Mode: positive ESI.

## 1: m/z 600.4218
86.097 100 C5H12N+
218.222 41
102.055 33 C4H8NO2+
245.186 23 C12H25N2O3+
84.045 18 C4H6NO+
226.217 12 C14H28NO+
356.240 8 C14H34N3O7+
132.102 7 C6H14NO2+
303.346 7
328.248 7 C18H34NO4+
233.889 5
242.776 5
74.097 4 C4H12N+
308.346 4
175.003 4
Interpretation: Likely formula C31H57N3O8 ([M+H]+, ion C31H58N3O8+). Estimated probability 0.96. Elutes at 344 s.

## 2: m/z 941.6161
86.097 100 C5H12N+
370.259 88 C20H36NO5+
102.055 48 C4H8NO2+
483.343 42 C26H47N2O6+
227.175 39 C12H23N2O2+
199.181 30 C11H23N2O+
240.232 26 C15H30NO+
84.045 23 C4H6NO+
342.264 20 C19H36NO4+
72.081 19 C4H10N+
185.165 10 C10H21N2O+
247.129 9 C10H19N2O5+
572.365 7
441.271 7
215.103 6 C9H15N2O4+
326.243 6
596.427 6
352.248 5
213.159 5 C11H21N2O2+
346.197 5 C15H28N3O6+
130.050 4 C5H8NO3+
223.205 4 C15H27O+
328.188 4
201.124 4
132.102 3
258.243 3
187.108 3
205.196 2
Interpretation: Likely formula C47H84N6O13 ([M+H]+, ion C47H85N6O13+). Estimated probability 0.92. Elutes at 354 s.

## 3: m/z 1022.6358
86.097 100 C5H12N+
201.123 17 C9H17N2O3+
227.175 16 C12H23N2O2+
199.180 14 C11H23N2O+
217.832 13
451.279 12
72.081 10
102.056 10 C4H8NO2+
229.118 9 C10H17N2O4+
328.187 8 C15H26N3O5+
441.271 8
338.195 7 C14H24N7O3+
84.045 7 C4H6NO+
245.185 7
356.201 6
209.153 6 C13H21O2+
185.165 5 C10H21N2O+
342.201 5
685.443 4
564.363 4
469.289 4
132.102 4 C6H14NO2+
154.159 3 C10H20N+
356.244 3
326.243 3
215.102 3
395.265 3
213.159 3 C11H21N2O2+
217.805 3
455.285 3
296.195 3
255.170 3 C13H23N2O3+
200.164 2
267.242 2
123.117 2
183.112 2 C9H15N2O2+
Interpretation: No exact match. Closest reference: Surfactin A, CC(C)CCCCCCCC1CC(=O)NC(CCC(=O)O)C(=O)NC(CC(C)C)C(=O)NC(CC(C)C)C(=O)NC(C(C)C)C(=O)NC(CC(=O)O)C(=O)NC(CC(C)C)C(=O)NC(CC(C)C)C(=O)O1 ([M+H]+ 1008.6591), shifted by +13.9793 (+O -H2). That gives C51H87N7O14 ([M+H]+). The formula is firmer than the structure. Elutes at 358 s.

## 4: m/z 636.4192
636.419 100 C32H59N3NaO8+ (precursor)
523.335 46 C26H48N2NaO7+
410.251 46
267.167 31
392.238 21 C15H35N3NaO7+
224.264 10
224.242 7
212.055 7 C9H10NO5+
65.967 5
364.248 5
442.158 5
176.960 5
74.097 4 C4H12N+
52.984 4
Interpretation: Likely formula C32H59N3O8 ([M+Na]+, ion C32H59N3NaO8+). Estimated probability 0.97. Elutes at 350 s.

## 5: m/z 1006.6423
86.097 100 C5H12N+
199.180 23
102.055 19 C4H8NO2+
227.175 19 C12H23N2O2+
322.200 18
340.211 16
201.123 14 C9H17N2O3+
441.269 13
84.045 13 C4H6NO+
328.188 10
72.081 9
435.284 9
183.114 9
342.199 8 C11H28N5O7+
229.119 8 C10H17N2O4+
224.253 7
453.291 6
130.050 6 C5H8NO3+
154.159 6 C10H20N+
215.103 5 C9H15N2O4+
120.919 5
696.672 5
312.217 5 C17H30NO4+
224.273 5
425.086 5
617.099 4
467.887 4
88.040 4
172.082 4
Interpretation: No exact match. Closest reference: Surfactin B, CC(C)CCCCCCCCC1CC(=O)NC(CCC(=O)O)C(=O)NC(CC(C)C)C(=O)NC(CC(C)C)C(=O)NC(C(C)C)C(=O)NC(CC(=O)O)C(=O)NC(CC(C)C)C(=O)NC(CC(C)C)C(=O)O1 ([M+H]+ 1022.6748), shifted by -16.0313 (-CH4). That gives C51H87N7O13 ([M+H]+). The link is tentative. Elutes at 362 s.

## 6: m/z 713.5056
86.097 100 C5H12N+
102.055 38 C4H8NO2+
370.258 37 C20H36NO5+
199.180 31 C11H23N2O+
227.175 22 C12H23N2O2+
84.045 17 C4H6NO+
240.232 15 C15H30NO+
231.170 12 C11H23N2O3+
342.264 11 C19H36NO4+
483.344 5 C26H47N2O6+
344.253 3
223.205 2
258.244 2
352.248 2
Interpretation: Likely formula C37H68N4O9 ([M+H]+, ion C37H69N4O9+). Likely class: Carboxylic acids and derivatives. Estimated probability 0.99. Elutes at 353 s.
Ranked candidates for C37H68N4O9 [M+H]+: Gageotetrin C, CCC(C)CC(C)CCCCC(O)CC(=O)NC(CCC(=O)O)C(=O)NC(CC(C)C)C(=O)NC(CC(C)C)C(=O)NC(CC(C)C)C(=O)O 0.06; CCC(C)CC(C)CCCCCC(O)CC(=O)NC(CCC(=O)O)C(=O)NC(CC(C)C)C(=O)NC(CC(C)C)C(=O)NC(C(=O)O)C(C)C (in silico) 0.04; CCC(C)CCCCCCCCC(O)CC(=O)NC(CCC(=O)O)C(=O)NC(CC(C)C)C(=O)NC(CC(C)C)C(=O)NC(C(=O)O)C(C)C (in silico) 0.03; none of these 0.87

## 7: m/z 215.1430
215.143 100 C15H19O+ (precursor)
197.132 93 C15H17+
155.086 33 C12H11+
145.101 27 C11H13+
171.117 23 C13H15+
173.096 17 C12H13O+
159.081 16 C11H11O+
169.101 14 C13H13+
182.109 11 C14H14+•
57.071 10 C4H9+
131.086 9 C10H11+
156.093 9
74.097 7
55.055 4 C4H7+
187.149 4
159.116 3
143.086 3
141.070 3
116.053 3
Interpretation: Composition C15H19O+; not identified further. Estimated probability 1.00. Elutes at 350 s.

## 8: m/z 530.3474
133.101 100 C10H13+
149.096 31 C10H13O+
171.102 21 C9H15O3+
85.065 16 C5H9O+
153.091 12 C9H13O2+
189.112 12 C9H17O4+
91.055 10 C7H7+
111.081 10 C7H11O+
127.075 9 C7H11O2+
218.201 8
57.071 8 C4H9+
69.071 6 C5H9+
81.070 5 C6H9+
85.029 5 C4H5O2+
147.080 4 C10H11O+
69.034 4 C4H5O+
57.034 3
83.086 3
109.065 3
125.096 3
79.055 3
55.055 3
93.070 3
129.092 2
107.086 2
Interpretation: Composition C31H48NO6+; not identified further. Estimated probability 0.97. Elutes at 360 s.

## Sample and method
The study covers: Botrytis cinerea, Bacillus subtilis
Instrument: Q Exactive HF
Sample: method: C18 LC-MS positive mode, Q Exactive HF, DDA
Data set: Botrytis-Bacillus - Interaction
Repository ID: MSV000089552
